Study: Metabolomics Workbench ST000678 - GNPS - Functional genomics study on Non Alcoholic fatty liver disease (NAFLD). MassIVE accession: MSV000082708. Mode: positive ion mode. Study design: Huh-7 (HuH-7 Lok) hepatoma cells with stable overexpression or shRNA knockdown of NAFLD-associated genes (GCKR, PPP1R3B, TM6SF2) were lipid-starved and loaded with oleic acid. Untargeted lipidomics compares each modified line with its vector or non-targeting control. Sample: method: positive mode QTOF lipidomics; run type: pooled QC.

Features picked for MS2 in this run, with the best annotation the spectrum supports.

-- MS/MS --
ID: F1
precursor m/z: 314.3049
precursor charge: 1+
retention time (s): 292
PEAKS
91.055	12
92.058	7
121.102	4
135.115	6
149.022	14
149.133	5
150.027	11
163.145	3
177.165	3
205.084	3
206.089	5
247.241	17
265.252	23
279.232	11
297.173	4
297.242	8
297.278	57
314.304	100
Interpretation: Ion formula C19H40NO2+; adduct and structure open.
Peaks: 91.055: C7H7+ | 121.102: C9H13+ | 149.133: C11H17+ | 247.241: C18H31+ (loss of CH9NO2) | 265.252: C18H33O+ (loss of CH7NO) | 297.278: C19H37O2+ (loss of NH3) | 314.304: precursor

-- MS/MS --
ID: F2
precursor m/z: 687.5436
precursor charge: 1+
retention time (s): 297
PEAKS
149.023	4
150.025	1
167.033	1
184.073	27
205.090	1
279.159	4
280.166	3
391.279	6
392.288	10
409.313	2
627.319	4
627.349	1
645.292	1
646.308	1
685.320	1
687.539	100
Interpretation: Fragments are those of a sphingomyelin. Mass fits SM 33:2;O2, C38H75N2O6P, as [M+H]+.
Peaks: 149.023: C8H5O3+ | 184.073: C5H15NO4P+ | 280.166: C12H27NO4P+ | 687.539: precursor

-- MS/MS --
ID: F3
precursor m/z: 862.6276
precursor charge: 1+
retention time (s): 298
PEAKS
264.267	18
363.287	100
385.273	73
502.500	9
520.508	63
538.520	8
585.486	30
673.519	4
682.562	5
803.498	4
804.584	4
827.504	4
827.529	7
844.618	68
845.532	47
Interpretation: Lipid Hex2Cer 34:1;O2 (C46H87NO13, [M+H]+); chains and positions are not fixed.
Peaks: 264.267: C18H34N+ | 363.287: C23H39O3+ | 385.273: C25H37O3+ | 502.500: C34H64NO+ | 520.508: C34H66NO2+ | 538.520: C34H68NO3+ | 673.519: C38H73O9+ | 682.562: C40H76NO7+ | 844.618: C46H86NO12+ (loss of H2O)

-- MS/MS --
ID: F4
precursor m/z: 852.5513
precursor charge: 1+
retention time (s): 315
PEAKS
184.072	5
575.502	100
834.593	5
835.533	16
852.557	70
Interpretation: C43H83NO13P+; most likely C43H79O13P as [M+NH4]+. No structure assigned. Likely class: Glycerophospholipids.
Peaks: 184.072: C5H15NO4P+ | 575.502: C37H67O4+ | 835.533: C43H80O13P+ (loss of NH3) | 852.557: precursor

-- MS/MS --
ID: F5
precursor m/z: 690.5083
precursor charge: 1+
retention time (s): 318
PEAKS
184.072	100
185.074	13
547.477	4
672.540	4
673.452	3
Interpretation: [M+H]+ of PC 29:1, C37H72NO8P (rule-based lipid annotation).
Peaks: 184.072: C5H15NO4P+

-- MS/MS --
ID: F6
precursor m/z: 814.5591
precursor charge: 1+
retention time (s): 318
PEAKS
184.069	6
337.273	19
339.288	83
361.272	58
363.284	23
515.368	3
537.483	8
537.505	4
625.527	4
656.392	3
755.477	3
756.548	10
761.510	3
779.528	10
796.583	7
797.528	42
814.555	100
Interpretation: C44H81NO10P+; most likely C44H77O10P as [M+NH4]+. No structure assigned. Likely class: Glycerophospholipids.
Peaks: 337.273: C21H37O3+ | 339.288: C21H39O3+ | 361.272: C23H37O3+ | 537.505: C38H65O+ | 756.548: C42H79NO8P+ (loss of C2H2O2) | 779.528: C44H76O9P+ (loss of H2O + NH3) | 797.528: C44H78O10P+ (loss of NH3) | 814.555: precursor

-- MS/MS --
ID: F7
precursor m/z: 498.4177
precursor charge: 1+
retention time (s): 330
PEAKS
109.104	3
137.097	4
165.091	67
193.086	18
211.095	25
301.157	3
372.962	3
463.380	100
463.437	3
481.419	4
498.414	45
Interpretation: C29H56NO5+; most likely C29H52O5 as [M+NH4]+. No structure assigned.
Peaks: 137.097: C9H13O+ | 165.091: C10H13O2+ | 193.086: C11H13O3+ | 463.380: C29H51O4+ (loss of H2O + NH3) | 498.414: precursor

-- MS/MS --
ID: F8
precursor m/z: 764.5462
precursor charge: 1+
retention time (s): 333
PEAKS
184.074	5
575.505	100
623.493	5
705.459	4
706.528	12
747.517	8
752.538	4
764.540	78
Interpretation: phosphatidylglycerol (or its isomer BMP); PG 34:2; C40H75O10P; [M+NH4]+. Only the total of carbons and double bonds is known.
Peaks: 575.505: C37H67O4+ | 747.517: C40H76O10P+ (loss of NH3) | 764.540: precursor

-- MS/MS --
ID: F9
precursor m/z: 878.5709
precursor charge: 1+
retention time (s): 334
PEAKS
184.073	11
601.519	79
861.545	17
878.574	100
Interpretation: Fragments are those of a phosphatidylinositol. Mass fits PI 36:3, C45H81O13P, as [M+NH4]+.
Peaks: 601.519: C39H69O4+ | 861.545: C45H82O13P+ (loss of NH3) | 878.574: precursor

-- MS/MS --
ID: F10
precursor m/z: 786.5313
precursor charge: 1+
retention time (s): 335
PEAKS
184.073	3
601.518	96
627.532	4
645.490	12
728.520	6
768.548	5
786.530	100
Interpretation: [M+H]+ of PS 36:3, C42H76NO10P (rule-based lipid annotation).
Peaks: 601.518: C39H69O4+ | 728.520: C40H75NO8P+ (loss of C2H2O2) | 786.530: precursor

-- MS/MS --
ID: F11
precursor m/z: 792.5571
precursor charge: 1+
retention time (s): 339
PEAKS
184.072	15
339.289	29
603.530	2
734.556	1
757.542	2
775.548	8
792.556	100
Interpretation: Formula only (level 4): ion C45H79NO8P+; adduct uncertain.
Peaks: 184.072: C5H15NO4P+ | 339.289: C21H39O3+ | 792.556: precursor

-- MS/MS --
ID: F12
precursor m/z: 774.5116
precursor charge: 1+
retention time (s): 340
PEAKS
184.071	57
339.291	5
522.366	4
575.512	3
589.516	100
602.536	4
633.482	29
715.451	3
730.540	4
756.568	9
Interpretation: Level 3: PC 36:8 | C44H72NO8P | [M+H]+.
Peaks: 339.291: C21H39O3+ | 589.516: C38H69O4+

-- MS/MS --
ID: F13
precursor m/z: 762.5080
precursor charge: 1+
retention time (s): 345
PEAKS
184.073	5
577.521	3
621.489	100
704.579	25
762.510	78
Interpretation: Ion formula C43H73NO8P+; adduct and structure open. Likely class: Glycerophospholipids.
Peaks: 184.073: C5H15NO4P+ | 621.489: C41H65O4+ | 762.510: precursor

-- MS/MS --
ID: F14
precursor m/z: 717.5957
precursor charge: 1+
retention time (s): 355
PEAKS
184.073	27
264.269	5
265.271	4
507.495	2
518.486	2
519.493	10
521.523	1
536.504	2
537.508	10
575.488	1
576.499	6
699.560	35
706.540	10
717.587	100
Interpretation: Lipid SM 35:1;O2 (C40H81N2O6P, [M+H]+); chains and positions are not fixed.
Peaks: 184.073: C5H15NO4P+ | 264.269: C18H34N+ | 507.495: C37H63+ | 536.504: C34H66NO3+ | 717.587: precursor

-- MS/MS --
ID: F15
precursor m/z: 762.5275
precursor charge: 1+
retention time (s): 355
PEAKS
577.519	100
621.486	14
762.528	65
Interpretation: Ion formula C40H77NO10P+; adduct and structure open. Likely class: Glycerophospholipids.
Peaks: 577.519: C37H69O4+ | 621.486: C34H70O7P+ | 762.528: precursor

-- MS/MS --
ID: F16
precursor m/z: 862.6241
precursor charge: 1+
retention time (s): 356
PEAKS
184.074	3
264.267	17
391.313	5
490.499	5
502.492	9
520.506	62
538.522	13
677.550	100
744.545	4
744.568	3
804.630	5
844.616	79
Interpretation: C46H88NO13+; most likely C46H87NO13 as [M+H]+. No structure assigned. Likely class: Sphingolipids.
Peaks: 264.267: C18H34N+ | 490.499: C33H64NO+ | 520.506: C34H66NO2+ | 538.522: C34H68NO3+ | 677.550: C38H77O9+ | 844.616: C46H86NO12+ (loss of H2O)

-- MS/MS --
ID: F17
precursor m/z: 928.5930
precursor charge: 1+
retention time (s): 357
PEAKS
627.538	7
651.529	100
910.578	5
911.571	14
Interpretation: PI 40:6, C49H83O13P, [M+NH4]+; phosphatidylinositol by its class-specific fragments.
Peaks: 627.538: C41H71O4+ | 910.578: C49H85NO12P+ (loss of H2O) | 911.571: C49H84O13P+ (loss of NH3)

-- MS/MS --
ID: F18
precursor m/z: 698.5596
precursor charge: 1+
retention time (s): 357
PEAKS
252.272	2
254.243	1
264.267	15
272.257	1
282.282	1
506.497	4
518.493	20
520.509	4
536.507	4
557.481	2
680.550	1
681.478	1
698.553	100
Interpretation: Lipid: HexCer 18:1;O2/16:1 (C40H75NO8, [M+H]+). Double-bond positions are not determined.
Peaks: 264.267: C18H34N+ | 272.257: C16H34NO2+ | 518.493: C34H64NO2+ | 520.509: C34H66NO2+ | 536.507: C34H66NO3+ | 557.481: C33H65O6+ | 698.553: precursor

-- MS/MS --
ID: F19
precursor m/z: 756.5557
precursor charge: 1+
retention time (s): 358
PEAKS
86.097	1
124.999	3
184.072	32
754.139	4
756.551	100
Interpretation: PC 34:3, C42H78NO8P, [M+H]+; phosphatidylcholine by its class-specific fragments.
Peaks: 124.999: C2H6O4P+ | 184.072: C5H15NO4P+ | 756.551: precursor

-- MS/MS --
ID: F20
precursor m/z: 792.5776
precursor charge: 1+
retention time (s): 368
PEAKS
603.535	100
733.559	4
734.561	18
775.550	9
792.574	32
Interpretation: Lipid: PG 36:2 (C42H79O10P, [M+NH4]+).
Peaks: 603.535: C39H71O4+ | 775.550: C42H80O10P+ (loss of NH3) | 792.574: precursor

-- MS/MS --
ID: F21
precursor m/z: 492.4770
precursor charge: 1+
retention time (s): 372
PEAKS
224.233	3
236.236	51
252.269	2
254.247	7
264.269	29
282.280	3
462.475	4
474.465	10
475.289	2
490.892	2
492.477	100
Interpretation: Ion formula C32H62NO2+; adduct and structure open. Likely class: Sphingolipids.
Peaks: 236.236: C16H30N+ | 252.269: C17H34N+ | 254.247: C16H32NO+ | 264.269: C18H34N+ | 282.280: C18H36NO+ | 474.465: C32H60NO+ (loss of H2O) | 492.477: precursor

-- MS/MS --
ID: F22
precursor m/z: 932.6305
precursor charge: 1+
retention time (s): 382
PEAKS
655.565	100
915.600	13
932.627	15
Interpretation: C49H91NO13P+; most likely C49H87O13P as [M+NH4]+. No structure assigned. Likely class: Glycerophospholipids.
Peaks: 655.565: C43H75O4+ | 915.600: C49H88O13P+ (loss of NH3) | 932.627: precursor

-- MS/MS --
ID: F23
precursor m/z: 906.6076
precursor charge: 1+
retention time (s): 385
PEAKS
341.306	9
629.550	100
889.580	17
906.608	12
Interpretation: Fragments are those of a phosphatidylinositol. Mass fits PI 38:3, C47H85O13P, as [M+NH4]+.
Peaks: 341.306: C21H41O3+ | 629.550: C41H73O4+ | 889.580: C47H86O13P+ (loss of NH3) | 906.608: precursor

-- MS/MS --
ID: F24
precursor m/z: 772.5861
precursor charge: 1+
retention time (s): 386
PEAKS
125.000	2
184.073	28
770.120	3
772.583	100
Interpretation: Ion formula C43H83NO8P+; adduct and structure open. Likely class: Glycerophospholipids.
Peaks: 125.000: C2H6O4P+ | 184.073: C5H15NO4P+ | 772.583: precursor

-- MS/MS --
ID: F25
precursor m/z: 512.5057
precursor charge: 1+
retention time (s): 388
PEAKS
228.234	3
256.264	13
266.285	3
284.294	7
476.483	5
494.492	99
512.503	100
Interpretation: Lipid Cer 32:0;O2 (C32H65NO3, [M+H]+); chains and positions are not fixed.
Peaks: 256.264: C16H34NO+ | 284.294: C18H38NO+ | 476.483: C32H62NO+ (loss of 2 H2O) | 494.492: C32H64NO2+ (loss of H2O) | 512.503: precursor

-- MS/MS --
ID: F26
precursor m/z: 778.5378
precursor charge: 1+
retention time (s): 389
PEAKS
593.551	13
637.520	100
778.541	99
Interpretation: Fragments are those of a phosphatidylethanolamine. Mass fits PE 39:6, C44H76NO8P, as [M+H]+.
Peaks: 593.551: C38H73O4+ | 637.520: C42H69O4+ | 778.541: precursor

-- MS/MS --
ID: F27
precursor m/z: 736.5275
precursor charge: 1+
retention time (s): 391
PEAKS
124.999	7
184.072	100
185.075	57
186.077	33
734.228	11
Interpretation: Level 3: PC O-34:6 | C42H74NO7P | [M+H]+.
Peaks: 124.999: C2H6O4P+ | 184.072: C5H15NO4P+

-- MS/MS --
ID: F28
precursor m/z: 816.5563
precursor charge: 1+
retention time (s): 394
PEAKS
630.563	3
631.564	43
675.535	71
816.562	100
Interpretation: Fragments are those of a phosphatidylethanolamine. Mass fits PE 42:8, C47H78NO8P, as [M+H]+.
Peaks: 631.564: C41H75O4+ | 675.535: C45H71O4+ | 816.562: precursor

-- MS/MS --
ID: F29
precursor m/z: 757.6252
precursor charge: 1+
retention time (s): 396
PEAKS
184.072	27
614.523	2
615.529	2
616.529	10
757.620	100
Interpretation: sphingomyelin; SM 38:2;O2; C43H85N2O6P; [M+H]+.
Peaks: 184.072: C5H15NO4P+ | 757.620: precursor
